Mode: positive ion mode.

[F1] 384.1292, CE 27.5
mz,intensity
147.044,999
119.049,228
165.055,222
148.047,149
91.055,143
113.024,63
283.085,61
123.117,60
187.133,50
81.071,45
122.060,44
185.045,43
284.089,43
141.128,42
Level 3: related to the [M+NH4]+ ion of 1,3,4-trihydroxy-5-[(E)-3-(4-hydroxyphenyl)prop-2-enoyl]oxycyclohexane-1-carboxylic acid, O=C(C=Cc1ccc(O)cc1)OC1CC(O)(C(=O)O)CC(O)C1O, with +CO (+27.9949 Da). That gives C17H18O9 ([M+NH4]+). Treat the relationship as a lead only. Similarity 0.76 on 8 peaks.
Fragment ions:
- 91.055: C7H7+
- 119.049: C8H7O+
- 147.044: C9H7O2+
- 165.055: C9H9O3+

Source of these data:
Study organism: Solidago canadensis
Instrument: Q Exactive
Data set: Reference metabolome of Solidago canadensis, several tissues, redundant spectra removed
